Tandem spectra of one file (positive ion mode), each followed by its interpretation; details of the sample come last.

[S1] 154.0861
70.9795 = 19
71.9517 = 15
72.9371 = 133
84.0112 = 26
90.9477 = 25
91.0541 = 84 [C7H7+ loss of CH5NO2]
95.0602 = 57
95.0852 = 12
109.1011 = 18
112.0062 = 51
112.0866 = 15
112.9665 = 16
113.9636 = 317
118.9429 = 22
119.0491 = 63 [C8H7O+ loss of H2O + NH3]
127.9791 = 15
130.0168 = 12
131.0711 = 24
136.0755 = 16
137.0596 = 1000 [C8H9O2+ loss of NH3]
138.0629 = 64
154.0859 = 43 [precursor]
Composition C8H12NO2+; not identified further. (p = 1.00). RT 70 s.

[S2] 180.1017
56.9650 = 99
84.9594 = 36
85.0282 = 18
95.9733 = 53
97.9909 = 15
105.0333 = 15
111.0440 = 31 [C6H7O2+ loss of C4H7N]
111.9682 = 150
117.0699 = 77 [C9H9+ loss of CH5NO2]
123.0433 = 30 [C7H7O2+ loss of C3H7N]
137.0595 = 101 [C8H9O2+ loss of C2H5N]
139.0388 = 179
139.9629 = 48
145.0646 = 433 [C10H9O+ loss of H2O + NH3]
147.0435 = 55
151.0746 = 17
161.0601 = 28
162.0543 = 35
162.0757 = 18
163.0751 = 673 [C10H11O2+ loss of NH3]
164.0787 = 40
180.1016 = 1000 [precursor]
Composition C10H14NO2+; not identified further. (p = 1.00). RT 71 s.

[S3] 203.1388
60.0807 = 43 [C3H10N+]
70.0650 = 12
84.9595 = 14
85.0283 = 203 [C4H5O2+]
99.9688 = 14
100.0755 = 1000 [C5H10NO+]
101.0789 = 36
114.0911 = 13
116.0703 = 12
125.1071 = 45 [C7H13N2+ loss of C2H6O3]
126.0912 = 102 [C7H12NO+ loss of C2H7NO2]
130.0075 = 11
143.1177 = 45 [C7H15N2O+ loss of C2H4O2]
143.9588 = 12
144.1025 = 15
157.0627 = 35
158.1283 = 12
175.0818 = 31
185.1286 = 18
186.1123 = 36
203.1382 = 228 [precursor]
Composition C9H19N2O3+; not identified further. (p = 0.98). RT 72 s.

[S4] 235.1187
70.0652 = 53 [C4H8N+]
90.9764 = 8
101.0597 = 12 [C5H9O2+]
110.0712 = 140 [C5H8N3+]
111.0439 = 28 [C6H7O2+]
149.0111 = 41
155.0703 = 66
156.0737 = 11
162.0427 = 42 [C8H6N2O2+•]
162.1026 = 66 [C9H12N3+ loss of C2H3NO2]
166.0611 = 14 [C7H8N3O2+ loss of C4H7N]
173.0809 = 103
179.1065 = 10
189.0209 = 35
198.9399 = 33
199.0959 = 11
207.0319 = 11
207.1239 = 47 [C10H15N4O+ loss of CO]
216.9514 = 15
217.1074 = 142 [C11H13N4O+ loss of H2O]
218.1108 = 33
235.1189 = 1000 [precursor]
Ion C11H15N4O2+, likely [M+H]+ of C11H14N4O2; structure open. (p = 0.97). RT 73 s.
Structure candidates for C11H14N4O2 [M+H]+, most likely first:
  Cyclo(his-pro), O=C1C(Cc2cnc[nH]2)N=C(O)C2CCCN12 0.42
  O=C1NC2CCCN2C(=O)C1Cc1cnc[nH]1 (in silico) 0.03
  not listed 0.55

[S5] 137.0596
56.9425 = 52
58.0654 = 83
65.0385 = 14
72.9370 = 95
73.0645 = 26
74.0679 = 36
74.9527 = 55
79.0539 = 10
81.0696 = 36 [C6H9+ loss of C2O2]
84.0805 = 27
90.9477 = 51
91.0541 = 823 [C7H7+ loss of CH2O2]
92.0575 = 61
95.0852 = 14
100.9320 = 11
109.0648 = 47 [C7H9O+ loss of CO]
115.1086 = 11
118.9422 = 43
119.0490 = 468 [C8H7O+ loss of H2O]
120.0524 = 39
120.0807 = 24
137.0594 = 1000 [precursor]
Composition C8H9O2+; not identified further. (p = 1.00) May be an in-source fragment of S1. RT 74 s.

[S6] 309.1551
60.0557 = 158
64.0499 = 20
70.0651 = 53 [C4H8N+]
78.0943 = 22
88.1004 = 20
136.8357 = 30
181.0222 = 26
204.1021 = 266 [C12H14NO2+]
205.1062 = 56
213.1230 = 30
236.1026 = 27
249.0948 = 42
250.1070 = 1000 [C13H16NO4+ loss of CH5N3]
251.1117 = 39
264.1336 = 97 [C13H18N3O3+ loss of CH3NO]
276.2176 = 22
292.1288 = 41 [C14H18N3O4+ loss of NH3]
309.1549 = 475 [precursor]
Ion C14H21N4O4+, likely [M+H]+ of C14H20N4O4; structure open. (p = 0.79). RT 74 s.

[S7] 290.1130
81.9300 = 13
83.0603 = 190 [C4H7N2+]
90.9768 = 20
95.0604 = 16
127.0489 = 13
140.0684 = 27
157.0834 = 144
162.0550 = 183 [C9H8NO2+]
164.0713 = 16
167.1567 = 15
174.9002 = 21
188.0698 = 18
201.0898 = 18
202.8952 = 26
202.9523 = 15
208.0603 = 1000 [C10H10NO4+ loss of C4H6N2]
209.0635 = 34
230.1580 = 36
230.8914 = 58
244.1080 = 161 [C13H14N3O2+ loss of CH2O2]
246.1240 = 111 [C13H16N3O2+ loss of CO2]
290.1136 = 235 [precursor]
Ion C14H16N3O4+, likely [M+H]+ of C14H15N3O4; structure open. (p = 0.96). RT 76 s.

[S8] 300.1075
69.0333 = 161 [C4H5O+]
97.0282 = 222 [C5H5O2+]
137.0598 = 308 [C8H9O2+]
149.0593 = 226 [C9H9O2+]
151.0752 = 155 [C9H11O2+]
164.0705 = 200 [C9H10NO2+]
166.0857 = 593 [C9H12NO2+]
167.0701 = 381 [C9H11O3+]
176.0704 = 794 [C10H10NO2+]
178.0859 = 293 [C10H12NO2+]
179.0702 = 220 [C10H11O3+]
191.0703 = 163 [C11H11O3+]
194.0811 = 176 [C10H12NO3+]
200.0696 = 204 [C12H10NO2+]
208.0605 = 155 [C10H10NO4+ loss of C3H8O3]
218.0807 = 775 [C12H12NO3+ loss of CH6O4]
222.0757 = 1000 [C11H12NO4+ loss of C2H6O3]
236.0924 = 238 [C12H14NO4+ loss of CH2O2 + H2O]
254.1015 = 266 [C12H16NO5+ loss of CH2O2]
264.0857 = 574 [C13H14NO5+ loss of 2 H2O]
282.1339 = 153
300.1079 = 884 [precursor]
Ion C13H18NO7+, likely [M+H]+ of C13H17NO7; structure open. (p = 0.91). RT 79 s.

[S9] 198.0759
60.0809 = 86
69.0699 = 46 [C5H9+]
85.0283 = 85 [C4H5O2+]
87.0439 = 33
95.0602 = 316
107.0488 = 33
109.0644 = 41 [C7H9O+ loss of C2H3NO3]
111.0438 = 62 [C6H7O2+ loss of C3H5NO2]
112.0391 = 41 [C5H6NO2+ loss of C4H6O2]
127.0388 = 49 [C6H7O3+ loss of C3H5NO]
135.0437 = 281 [C8H7O2+ loss of CH5NO2]
137.0596 = 158 [C8H9O2+ loss of CH3NO2]
139.0387 = 705 [C7H7O3+ loss of C2H5NO]
151.0389 = 54 [C8H7O3+ loss of CH5NO]
151.0624 = 84
152.0703 = 1000 [C8H10NO2+ loss of CH2O2]
153.0738 = 58
154.1336 = 227
163.0384 = 104 [C9H7O3+ loss of H2O + NH3]
180.0653 = 33
181.0492 = 301 [C9H9O4+ loss of NH3]
198.0752 = 93 [precursor]
Composition C9H12NO4+; not identified further. (p = 1.00). RT 80 s.

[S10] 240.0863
69.0334 = 16
81.0334 = 39
105.0336 = 16
123.0440 = 25
141.0544 = 19
147.0439 = 24
148.0520 = 23
149.0596 = 82 [C9H9O2+ loss of C2H5NO3]
158.0603 = 16
161.0595 = 45 [C10H9O2+ loss of CH5NO3]
163.0752 = 19
164.0702 = 24
165.0546 = 16
176.0704 = 1000 [C10H10NO2+ loss of CH2O2 + H2O]
177.0544 = 30
177.0738 = 69
178.0861 = 29
194.0810 = 550 [C10H12NO3+ loss of CH2O2]
195.0844 = 42
222.0759 = 301 [C11H12NO4+ loss of H2O]
223.0795 = 24
240.0864 = 333 [precursor]
Composition C11H14NO5+; not identified further. (p = 1.00). RT 80 s.

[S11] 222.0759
69.0327 = 31
81.0333 = 56 [C5H5O+]
97.0275 = 18
123.0432 = 16
130.0854 = 18
137.0595 = 34
138.0546 = 25
141.0538 = 19
149.0231 = 446 [C8H5O3+ loss of C3H7NO]
149.0595 = 21
159.0648 = 13
161.0592 = 40 [C10H9O2+ loss of CH3NO2]
164.0700 = 16
175.0625 = 101 [C10H9NO2+•]
176.0702 = 156 [C10H10NO2+ loss of CH2O2]
176.1274 = 18
177.0548 = 43 [C10H9O3+ loss of CH3NO]
177.0745 = 15
178.0848 = 24
204.0652 = 1000 [C11H10NO3+ loss of H2O]
205.0688 = 74
222.0759 = 573 [precursor]
Composition C11H12NO4+; not identified further. (p = 1.00). RT 81 s.

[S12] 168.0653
84.9595 = 108
93.0697 = 55 [C7H9+ loss of CHNO3]
104.0492 = 48 [C7H6N+ loss of CH2O2 + H2O]
105.9630 = 39
107.0854 = 66
108.0441 = 79 [C6H6NO+ loss of C2H4O2]
109.0281 = 28 [C6H5O2+ loss of C2H5NO]
110.0084 = 50
122.0600 = 48 [C7H8NO+ loss of CH2O2]
123.0438 = 98 [C7H7O2+ loss of CH3NO]
123.1166 = 34
132.0442 = 615 [C8H6NO+ loss of 2 H2O]
133.0283 = 49 [C8H5O2+ loss of H2O + NH3]
133.0476 = 40
133.1010 = 42
137.0594 = 95
141.0544 = 58 [C7H9O3+ loss of HCN]
145.0863 = 41
150.0547 = 471 [C8H8NO2+ loss of H2O]
151.0388 = 82 [C8H7O3+ loss of NH3]
151.0752 = 45
168.0651 = 1000 [precursor]
Composition C8H10NO3+; not identified further. (p = 0.99). RT 82 s.

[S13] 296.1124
65.0818 = 31
114.1030 = 36
118.0861 = 995 [C5H12NO2+]
149.0231 = 235 [C8H5O3+]
164.0710 = 82 [C9H10NO2+]
176.0722 = 44
188.0706 = 345 [C11H10NO2+]
190.0497 = 54 [C10H8NO3+]
202.0493 = 58 [C11H8NO3+ loss of C3H10O3]
204.0654 = 805 [C11H10NO3+ loss of C3H8O3]
206.9926 = 56
208.0596 = 47 [C10H10NO4+ loss of C4H8O2]
210.0765 = 52 [C10H12NO4+ loss of C4H6O2]
214.0865 = 44 [C13H12NO2+ loss of CH6O4]
232.0976 = 43 [C13H14NO3+ loss of CH2O2 + H2O]
234.0756 = 196 [C12H12NO4+ loss of C2H6O2]
242.0818 = 42 [C14H12NO3+ loss of 3 H2O]
250.0827 = 68
260.0924 = 75 [C14H14NO4+ loss of 2 H2O]
278.1021 = 1000 [C14H16NO5+ loss of H2O]
279.1053 = 71
296.1120 = 721 [precursor]
Composition C14H18NO6+; not identified further. (p = 0.99). RT 82 s.

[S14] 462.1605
60.9306 = 22
73.0465 = 24
85.0282 = 24
97.0287 = 30
139.0385 = 29
164.0706 = 147 [C9H10NO2+]
176.0707 = 126 [C10H10NO2+]
194.0809 = 35
198.0756 = 96 [C9H12NO4+]
208.0598 = 47 [C10H10NO4+]
210.0755 = 258 [C10H12NO4+]
222.0758 = 292 [C11H12NO4+]
240.0861 = 219 [C11H14NO5+]
248.0917 = 45 [C13H14NO4+]
264.0865 = 105 [C13H14NO5+]
276.0858 = 53
284.1131 = 159 [C13H18NO6+]
294.0949 = 56
306.0474 = 33
330.1171 = 1000 [C14H20NO8+]
331.1194 = 43
341.0189 = 54
Ion formula probably C19H28NO12+. (p = 0.69). RT 83 s.

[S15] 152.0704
57.0337 = 100 [C3H5O+ loss of C5H5NO]
59.0491 = 46 [C3H7O+ loss of C5H3NO]
65.0384 = 24
69.0335 = 425 [C4H5O+ loss of C4H5NO]
71.0126 = 39 [C3H3O2+ loss of C5H7N]
71.0489 = 47 [C4H7O+ loss of C4H3NO]
73.0647 = 362
79.0538 = 38 [C6H7+ loss of C2H3NO2]
89.0595 = 193
93.0331 = 40 [C6H5O+ loss of C2H5NO]
99.0440 = 129 [C5H7O2+ loss of C3H3N]
106.0647 = 65 [C7H8N+ loss of CH2O2]
107.0489 = 534 [C7H7O+ loss of CH3NO]
107.0852 = 39
117.0544 = 43
117.0905 = 65
125.0593 = 88 [C7H9O2+ loss of HCN]
134.0598 = 184 [C8H8NO+ loss of H2O]
135.0438 = 750 [C8H7O2+ loss of NH3]
135.1009 = 115
136.0471 = 69
152.0702 = 1000 [precursor]
Composition C8H10NO2+; not identified further. (p = 1.00). RT 83 s.

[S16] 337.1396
56.0496 = 23
86.0599 = 187 [C4H8NO+]
88.0869 = 26
99.9826 = 15
114.0549 = 1000 [C5H8NO2+]
115.0581 = 23
121.0130 = 12
141.0670 = 14
144.1018 = 67 [C7H14NO2+]
164.0710 = 16
172.8684 = 14
178.0867 = 16
204.1012 = 26
224.0909 = 27
236.0914 = 59 [C12H14NO4+]
250.1069 = 104 [C13H16NO4+ loss of C3H5NO2]
276.7978 = 15
282.8896 = 16
287.0623 = 19
294.9066 = 21
337.1400 = 52 [precursor]
Composition C16H21N2O6+; not identified further. Another ion of the same compound would help confirm this. (p = 0.94). RT 83 s.

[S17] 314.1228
91.0541 = 1000 [C7H7+]
92.0574 = 107
149.0232 = 460 [C8H5O3+]
152.0702 = 112 [C8H10NO2+]
173.0599 = 95 [C11H9O2+]
176.0703 = 106 [C10H10NO2+]
178.0860 = 257 [C10H12NO2+]
180.1015 = 105 [C10H14NO2+]
181.0493 = 105 [C9H9O4+]
198.0760 = 165 [C9H12NO4+]
208.0603 = 268 [C10H10NO4+]
214.0859 = 142 [C13H12NO2+]
215.0701 = 125 [C13H11O3+ loss of CH9NO4]
224.0915 = 341 [C11H14NO4+ loss of C3H6O3]
232.0965 = 214 [C13H14NO3+ loss of CH6O4]
250.1073 = 141 [C13H16NO4+ loss of CH2O2 + H2O]
260.0919 = 172 [C14H14NO4+ loss of 3 H2O]
267.0799 = 125
268.1171 = 120 [C13H18NO5+ loss of CH2O2]
278.1018 = 327 [C14H16NO5+ loss of 2 H2O]
296.1128 = 102 [C14H18NO6+ loss of H2O]
314.1226 = 889 [precursor]
Composition C14H20NO7+; not identified further. (p = 0.99). RT 84 s.

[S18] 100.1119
53.0387 = 31
55.0545 = 605 [C4H7+ loss of C2H7N]
56.9650 = 338
59.0493 = 82
59.0606 = 31
61.0074 = 137
69.0335 = 34
70.0126 = 156
70.9803 = 15
78.9987 = 52
79.0178 = 41
79.0542 = 19
79.9966 = 14
81.0698 = 75
82.0652 = 12
82.0730 = 15
83.0490 = 173
83.0854 = 1000 [C6H11+ loss of NH3]
84.0888 = 56
88.0042 = 18
89.0019 = 30
100.1120 = 355 [precursor]
Composition C6H14N+; not identified further. (p = 0.99). RT 84 s.

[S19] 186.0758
55.9345 = 83
69.0446 = 90
73.9449 = 95
75.0259 = 84
84.9595 = 138
94.0650 = 1000 [C6H8N+ loss of C2H4O4]
98.9613 = 98
99.9691 = 196
100.9566 = 86
101.9644 = 247
107.0852 = 143
114.9562 = 78
116.9519 = 95
119.9751 = 146
140.0704 = 638 [C7H10NO2+ loss of CH2O2]
141.0654 = 142
143.0630 = 159
145.9295 = 145
145.9544 = 82
163.9403 = 127
167.0985 = 104
186.0759 = 709 [precursor]
Ion C8H12NO4+, likely [M+H]+ of C8H11NO4; structure open. (p = 0.93). RT 84 s.

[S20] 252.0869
72.0807 = 82 [C4H10N+]
106.0496 = 71 [C3H8NO3+]
118.0862 = 65
120.0568 = 196 [C8H8O+•]
149.0232 = 138 [C8H5O3+]
162.0551 = 78 [C9H8NO2+ loss of C3H6O3]
164.0704 = 1000 [C9H10NO2+ loss of C3H4O3]
165.0739 = 173
169.9660 = 45
170.9738 = 95
176.0707 = 44 [C10H10NO2+ loss of C2H4O3]
188.0705 = 187 [C11H10NO2+ loss of CH2O2 + H2O]
204.0665 = 45
206.9948 = 90
208.0599 = 221 [C10H10NO4+ loss of C2H4O]
210.0759 = 894 [C10H12NO4+ loss of C2H2O]
211.0793 = 160
224.0917 = 62 [C11H14NO4+ loss of CO]
225.0057 = 100
234.0757 = 120 [C12H12NO4+ loss of H2O]
234.9398 = 50
252.0858 = 162 [precursor]
Ion C12H14NO5+, likely [M+H]+ of C12H13NO5; structure open. (p = 0.96). RT 84 s.

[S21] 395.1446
111.0440 = 16
135.0437 = 202 [C8H7O2+]
139.0387 = 280 [C7H7O3+]
140.0420 = 10
152.0703 = 1000 [C8H10NO2+]
153.0737 = 52
163.0386 = 91 [C9H7O3+]
181.0491 = 677 [C9H9O4+]
182.0527 = 46
198.0758 = 684 [C9H12NO4+]
199.0789 = 42
210.0754 = 30
Composition C18H23N2O8+; not identified further. Likely class: Carboxylic acids and derivatives. (p = 1.00). RT 86 s.

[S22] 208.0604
59.0494 = 48
70.0651 = 117
73.0647 = 78
83.0126 = 25
91.0540 = 42 [C7H7+]
116.0704 = 118
119.0491 = 77 [C8H7O+ loss of C2H3NO3]
134.0598 = 73 [C8H8NO+ loss of C2H2O3]
135.0441 = 16
146.0597 = 59 [C9H8NO+ loss of CH2O3]
161.0595 = 23
162.0548 = 779 [C9H8NO2+ loss of CH2O2]
162.0766 = 29
162.1123 = 189
163.0596 = 56
164.0701 = 84 [C9H10NO2+ loss of CO2]
166.0493 = 16
172.0602 = 34
177.0550 = 36
190.0495 = 208 [C10H8NO3+ loss of H2O]
190.0859 = 31
208.0605 = 1000 [precursor]
Composition C10H10NO4+; not identified further. (p = 0.99) Possibly an in-source product of S17. RT 86 s.

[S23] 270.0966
149.0598 = 21
152.0705 = 11
161.0596 = 52 [C10H9O2+]
164.0706 = 16
176.0706 = 292 [C10H10NO2+ loss of C2H6O4]
177.0545 = 38
178.0857 = 16
188.0704 = 1000 [C11H10NO2+ loss of CH6O4]
189.0740 = 60
190.0860 = 28
194.0812 = 41 [C10H12NO3+ loss of C2H4O3]
206.0810 = 179 [C11H12NO3+ loss of CH2O2 + H2O]
207.0661 = 15
208.0601 = 38
222.0759 = 421 [C11H12NO4+ loss of CH4O2]
223.0803 = 31
224.0916 = 414 [C11H14NO4+ loss of CH2O2]
225.0947 = 26
234.0759 = 550 [C12H12NO4+ loss of 2 H2O]
235.0792 = 39
252.0864 = 49 [C12H14NO5+ loss of H2O]
270.0969 = 511 [precursor]
Ion C12H16NO6+, likely [M+H]+ of C12H15NO6; structure open. Likely class: Tetrahydroisoquinolines. (p = 0.97). RT 87 s.
Structure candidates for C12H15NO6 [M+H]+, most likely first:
  O=C(O)C1Cc2cc(O)c(O)cc2C(C(O)CO)N1 0.34
  O=C(O)C1Cc2cc(O)c(O)cc2C(CO)(CO)N1 (in silico) 0.03
  not listed 0.63

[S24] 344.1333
69.0333 = 66 [C4H5O+]
85.0282 = 92 [C4H5O2+]
162.0548 = 106 [C9H8NO2+]
164.0703 = 410 [C9H10NO2+]
176.0704 = 633 [C10H10NO2+]
177.0543 = 58 [C10H9O3+]
194.0809 = 94 [C10H12NO3+]
198.0760 = 92 [C9H12NO4+]
208.0601 = 412 [C10H10NO4+]
210.0757 = 505 [C10H12NO4+]
218.0807 = 138 [C12H12NO3+]
222.0757 = 1000 [C11H12NO4+]
227.0701 = 95 [C14H11O3+]
244.0963 = 266 [C14H14NO3+]
245.0798 = 92 [C14H13O4+ loss of CH9NO4]
262.1070 = 116 [C14H16NO4+ loss of CH6O4]
264.0861 = 322 [C13H14NO5+ loss of C2H8O3]
290.1019 = 194 [C15H16NO5+ loss of 3 H2O]
298.1281 = 150 [C14H20NO6+ loss of CH2O2]
308.1121 = 128 [C15H18NO6+ loss of 2 H2O]
326.1223 = 58 [C15H20NO7+ loss of H2O]
344.1329 = 561 [precursor]
Composition C15H22NO8+; not identified further. (p = 1.00). RT 89 s.

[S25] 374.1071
152.0703 = 179 [C8H10NO2+]
162.0552 = 99 [C9H8NO2+]
164.0703 = 302 [C9H10NO2+]
176.0704 = 686 [C10H10NO2+]
177.0547 = 100 [C10H9O3+]
181.0497 = 120 [C9H9O4+]
194.0814 = 144 [C10H12NO3+]
198.0768 = 108 [C9H12NO4+]
208.0605 = 183 [C10H10NO4+]
210.0762 = 257 [C10H12NO4+]
222.0759 = 1000 [C11H12NO4+]
224.0914 = 262 [C11H14NO4+]
248.0919 = 95 [C13H14NO4+]
263.0782 = 792 [C13H13NO5+•]
264.0847 = 194
274.0716 = 146 [C14H12NO5+]
292.0807 = 175 [C14H14NO6+ loss of CH6O4]
310.0921 = 213 [C14H16NO7+ loss of CH2O2 + H2O]
328.1010 = 359 [C14H18NO8+ loss of CH2O2]
338.0872 = 183 [C15H16NO8+ loss of 2 H2O]
356.0968 = 108 [C15H18NO9+ loss of H2O]
374.1074 = 375 [precursor]
Ion C15H20NO10+, likely [M+H]+ of C15H19NO10; structure open. Likely class: Carboxylic acids and derivatives. (p = 0.99). RT 91 s.

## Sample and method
Listed for the study as a whole: Aspergillaceae sp., Meruliaceae sp.
Acquired on: Q Exactive Plus
Preparation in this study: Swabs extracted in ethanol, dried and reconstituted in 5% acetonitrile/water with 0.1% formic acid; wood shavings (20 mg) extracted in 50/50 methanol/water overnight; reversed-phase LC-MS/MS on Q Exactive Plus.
Material: unwetted wood shavings
Extract: 50/50 methanol/water
Data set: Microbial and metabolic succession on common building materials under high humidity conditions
Keywords: metabolomics, built environment, wood
Repository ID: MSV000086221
